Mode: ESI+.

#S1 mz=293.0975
(60.045,2) C2H6NO+
(74.060,2) C3H8NO+
(80.991,2)
(86.060,4) C4H8NO+
(88.040,9) C3H6NO2+
(91.054,3)
(102.055,4) C4H8NO2+ (loss of C6H9NO6)
(114.055,9) C5H8NO2+ (loss of C5H9NO6)
(132.065,83) C5H10NO3+ (loss of C5H7NO5)
(160.060,100) C6H10NO4+ (loss of C4H7NO4)
(176.067,2)
(274.218,4)
(293.097,11) C10H17N2O8+ precursor
ID: C10H16N2O8, seen as [M+H]+. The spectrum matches EDTA, C(=O)(O)CN(CCN(CC(=O)O)CC(=O)O)CC(=O)O (MSI level 2). Retention 258 s.

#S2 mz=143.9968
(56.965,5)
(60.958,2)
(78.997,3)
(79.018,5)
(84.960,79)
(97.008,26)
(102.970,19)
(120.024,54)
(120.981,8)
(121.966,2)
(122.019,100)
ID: Unknown. Retention 209 s.

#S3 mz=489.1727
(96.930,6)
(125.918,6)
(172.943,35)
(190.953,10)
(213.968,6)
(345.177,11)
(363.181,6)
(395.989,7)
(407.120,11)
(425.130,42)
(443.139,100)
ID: Unknown. Retention 254 s.

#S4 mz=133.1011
(55.055,2)
(91.054,32) C7H7+ (loss of C3H6)
(92.900,9)
(103.054,2)
(105.070,100) C8H9+ (loss of C2H4)
(106.073,3)
(131.086,2)
(133.101,76) C10H13+ precursor
ID: Composition C10H13+; not identified further. (p = 1.00). Retention 225 s.

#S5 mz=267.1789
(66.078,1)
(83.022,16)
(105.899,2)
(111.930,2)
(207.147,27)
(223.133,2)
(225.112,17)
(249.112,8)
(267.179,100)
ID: Unassigned. Retention 250 s.

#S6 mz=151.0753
(67.054,10) C5H7+ (loss of C4H4O2)
(80.034,1)
(81.070,2) C6H9+ (loss of C3H2O2)
(87.004,1)
(95.086,27) C7H11+ (loss of C2O2)
(96.089,1)
(105.070,4) C8H9+ (loss of CH2O2)
(107.086,1) C8H11+ (loss of CO2)
(108.057,1)
(113.964,1)
(123.080,31) C8H11O+ (loss of CO)
(124.084,2)
(128.020,1)
(151.075,100) C9H11O2+ precursor
ID: Composition C9H11O2+; not identified further. (p = 1.00). Retention 256 s.

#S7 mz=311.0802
(68.050,7)
(92.049,7) C6H6N+
(108.044,40) C6H6NO+
(154.061,4) C6H8N3O2+ (loss of C6H7NO2S)
(155.069,6)
(156.011,72) C6H6NO2S+ (loss of C6H9N3O2)
(156.077,91) C6H10N3O2+ (loss of C6H5NO2S)
(157.015,3)
(173.058,3)
(218.023,12) C6H8N3O4S+ (loss of C6H7N)
(230.079,4)
(236.034,3)
(245.103,21) C12H13N4O2+ (loss of H2O2S)
(311.080,100) C12H15N4O4S+ precursor
ID: Putatively Sulfadimethoxine (C12H14N4O4S, [M+H]+): COc1cc(NS(=O)(=O)c2ccc(N)cc2)nc(OC)n1 Alternative with the same formula: Sulfadoxine (COc1ncnc(NS(=O)(=O)c2ccc(N)cc2)c1OC). Retention 218 s.

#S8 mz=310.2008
(60.081,5) C3H10N+
(79.054,4)
(85.028,100) C4H5O2+
(93.070,4)
(108.044,4) C6H6NO+
(121.101,14) C9H13+ (loss of C8H15NO4)
(156.012,5)
(156.076,18)
(162.893,3)
(210.124,3)
(251.129,4)
(310.202,31) C17H28NO4+ precursor
ID: [M+H]+ of CAR 10:3, C17H27NO4 (rule-based lipid annotation). Retention 233 s.

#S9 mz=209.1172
(84.960,2)
(107.049,15) C7H7O+ (loss of C5H10O2)
(135.080,100) C9H11O+ (loss of C3H6O2)
(136.084,4)
(209.116,10) C12H17O3+ precursor
ID: Composition C12H17O3+; not identified further. (p = 0.99). Retention 238 s.

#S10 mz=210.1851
(56.050,9) C3H6N+ (loss of C10H18O)
(67.055,8) C5H7+ (loss of C8H17NO)
(69.070,4) C5H9+ (loss of C8H15NO)
(81.070,15) C6H9+ (loss of C7H15NO)
(83.086,4) C6H11+ (loss of C7H13NO)
(93.070,3) C7H9+ (loss of C6H15NO)
(95.085,15) C7H11+ (loss of C6H13NO)
(97.101,2) C7H13+ (loss of C6H11NO)
(109.101,8) C8H13+ (loss of C5H11NO)
(119.085,2)
(128.951,2)
(133.101,2) C10H13+ (loss of C3H11NO)
(163.148,4) C12H19+ (loss of CH5NO)
(210.185,100) C13H24NO+ precursor
ID: Composition C13H24NO+; not identified further. (p = 0.99). Retention 220 s.

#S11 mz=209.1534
(67.054,21) C5H7+ (loss of C8H14O2)
(79.054,9) C6H7+ (loss of C7H14O2)
(81.070,33) C6H9+ (loss of C7H12O2)
(84.960,63)
(93.070,13) C7H9+ (loss of C6H12O2)
(95.085,33) C7H11+ (loss of C6H10O2)
(107.049,21) C7H7O+ (loss of C6H14O)
(107.085,23) C8H11+ (loss of C5H10O2)
(121.101,11) C9H13+ (loss of C4H8O2)
(135.080,100) C9H11O+ (loss of C4H10O)
(149.060,9)
(180.175,20)
(191.144,12) C13H19O+ (loss of H2O)
(209.153,46) C13H21O2+ precursor
ID: Composition C13H21O2+; not identified further. (p = 0.98). Retention 259 s.
Structure candidates for C13H20O2 [M+H]+, most likely first: CC1CC=C2C(C)(C)CC(=O)CC2(C)O1: 0.10; CC1(C)OC1CCC1=CCCC(C=O)C1: 0.04; CC1(C)OC1CCC1=CCC(C=O)CC1: 0.04; not listed: 0.82

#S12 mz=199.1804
(69.070,5) C5H9+ (loss of C6H14N2O)
(74.097,77) C4H12N+ (loss of C7H11NO)
(85.903,5)
(91.054,29) C7H7+ (loss of C4H16N2O)
(100.075,23) C5H10NO+ (loss of C6H13N)
(125.002,6)
(128.143,7) C8H18N+ (loss of C3H5NO)
(155.155,8) C9H19N2+ (loss of C2H4O)
(199.180,100) C11H23N2O+ precursor
ID: Ion C11H23N2O+, likely [M+H]+ of C11H22N2O; structure open. (p = 0.90). Retention 223 s.
Structure candidates for C11H22N2O [M+H]+, most likely first: 3-cyclohexyl-1,1-diethylurea, CCN(CC)C(=O)NC1CCCCC1: 0.20; not listed: 0.80

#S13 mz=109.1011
(55.055,7) C4H7+ (loss of C4H6)
(65.039,2)
(67.055,100) C5H7+ (loss of C3H6)
(68.058,2)
(69.070,4)
(79.054,5) C6H7+ (loss of C2H6)
(81.070,29) C6H9+ (loss of C2H4)
(87.004,16)
(96.009,2)
(107.085,5)
(109.101,85) C8H13+ precursor
ID: Composition C8H13+; not identified further. (p = 1.00). Retention 191 s.

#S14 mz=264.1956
(106.065,1)
(136.848,1)
(212.915,2)
(218.191,2) C15H24N+ (loss of CH2O2)
(235.914,2)
(246.185,39) C16H24NO+ (loss of H2O)
(247.188,3)
(264.196,100) C16H26NO2+ precursor
ID: Ion C16H26NO2+, likely [M+H]+ of C16H25NO2; structure open. (p = 0.96). Retention 207 s.
Structure candidates for C16H25NO2 [M+H]+, most likely first: 11-pyridin-4-ylundecanoic acid, O=C(O)CCCCCCCCCCc1ccncc1: 0.10; 11-pyridin-2-ylundecanoic acid, O=C(O)CCCCCCCCCCc1ccccn1: 0.09; not listed: 0.81

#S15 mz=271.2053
(97.065,50) C6H9O+ (loss of C13H18)
(121.101,12) C9H13+ (loss of C10H14O)
(135.117,12) C10H15+ (loss of C9H12O)
(147.116,10) C11H15+ (loss of C8H12O)
(159.117,12) C12H15+ (loss of C7H12O)
(161.132,10) C12H17+ (loss of C7H10O)
(171.116,14) C13H15+ (loss of C6H12O)
(175.148,13) C13H19+ (loss of C6H8O)
(189.127,10) C13H17O+ (loss of C6H10)
(192.911,10)
(197.132,11) C15H17+ (loss of C4H10O)
(213.165,12) C16H21+ (loss of C3H6O)
(253.195,62) C19H25+ (loss of H2O)
(271.206,100) C19H27O+ precursor
ID: Composition C19H27O+; not identified further. (p = 1.00). Retention 254 s.

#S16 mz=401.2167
(55.055,25) C4H7+
(83.049,4)
(101.060,43) C5H9O2+
(111.044,64) C6H7O2+
(129.054,92) C6H9O3+
(147.065,43) C6H11O4+
(183.101,30) C10H15O3+
(201.112,100) C10H17O4+
(202.854,4)
(255.159,3)
ID: Composition C20H33O8+; not identified further. (p = 1.00). Retention 260 s.

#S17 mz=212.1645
(57.070,8) C4H9+ (loss of C8H13NO2)
(67.055,19) C5H7+ (loss of C7H15NO2)
(69.070,21) C5H9+ (loss of C7H13NO2)
(81.070,18) C6H9+ (loss of C6H13NO2)
(83.086,32) C6H11+ (loss of C6H11NO2)
(93.070,29) C7H9+ (loss of C5H13NO2)
(95.085,8) C7H11+ (loss of C5H11NO2)
(107.085,25) C8H11+ (loss of C4H11NO2)
(121.101,15) C9H13+ (loss of C3H9NO2)
(149.132,45) C11H17+ (loss of CH5NO2)
(166.159,100) C11H20N+ (loss of CH2O2)
(167.143,17) C11H19O+ (loss of CH3NO)
(194.154,7) C12H20NO+ (loss of H2O)
(212.164,81) C12H22NO2+ precursor
ID: Composition C12H22NO2+; not identified further. (p = 1.00). Retention 235 s.

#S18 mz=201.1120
(55.055,96) C4H7+ (loss of C6H10O4)
(80.889,6)
(83.049,12) C5H7O+ (loss of C5H10O3)
(101.060,100) C5H9O2+ (loss of C5H8O2)
(111.044,74) C6H7O2+ (loss of C4H10O2)
(114.902,5)
(129.054,77) C6H9O3+ (loss of C4H8O)
(147.065,50) C6H11O4+ (loss of C4H6)
(196.927,5)
(201.112,11) C10H17O4+ precursor
ID: Composition C10H17O4+; not identified further. (p = 1.00). Retention 236 s.

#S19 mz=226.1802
(55.055,14) C4H7+ (loss of C9H17NO2)
(67.055,12) C5H7+ (loss of C8H17NO2)
(69.070,16) C5H9+ (loss of C8H15NO2)
(81.070,37) C6H9+ (loss of C7H15NO2)
(83.086,33) C6H11+ (loss of C7H13NO2)
(93.070,15) C7H9+ (loss of C6H15NO2)
(95.085,31) C7H11+ (loss of C6H13NO2)
(97.101,22) C7H13+ (loss of C6H11NO2)
(107.085,30) C8H11+ (loss of C5H13NO2)
(121.101,20) C9H13+ (loss of C4H11NO2)
(163.148,40) C12H19+ (loss of CH5NO2)
(180.175,100) C12H22N+ (loss of CH2O2)
(181.159,14) C12H21O+ (loss of CH3NO)
(226.180,100) C13H24NO2+ precursor
ID: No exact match. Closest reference: FA 13:1;O2 ([M+H-H2O]+ 227.1642), shifted by -0.9840 (+HN -O). That gives C13H24NO2+. Likely change: O replaced by NH (such as acid to amide). The formula is firmer than the structure. Retention 258 s.

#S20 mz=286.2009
(60.081,9) C3H10N+
(85.029,100) C4H5O2+
(86.032,3)
(97.101,4) C7H13+ (loss of C8H15NO4)
(125.096,2)
(144.102,3)
(227.128,11) C12H19O4+ (loss of C3H9N)
(240.910,4)
(286.201,39) C15H28NO4+ precursor
ID: Composition C15H28NO4+; not identified further. Class: Fatty Acyls. (p = 1.00). Retention 204 s.

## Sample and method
Organism or sample type: Homo sapiens
Acquired on: Q Exactive
Study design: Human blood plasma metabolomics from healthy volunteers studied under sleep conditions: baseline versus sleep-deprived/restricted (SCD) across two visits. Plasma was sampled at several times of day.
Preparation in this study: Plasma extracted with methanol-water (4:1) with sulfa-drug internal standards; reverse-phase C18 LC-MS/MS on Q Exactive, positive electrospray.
Run details: clinical group: sleep deprivation; time: Visit2; sampling clock time: 23:15; material: blood plasma; extract: methanol-water (4:1); method: C18 positive mode Q Exactive
Study: ONR Primary - Human-Plasma
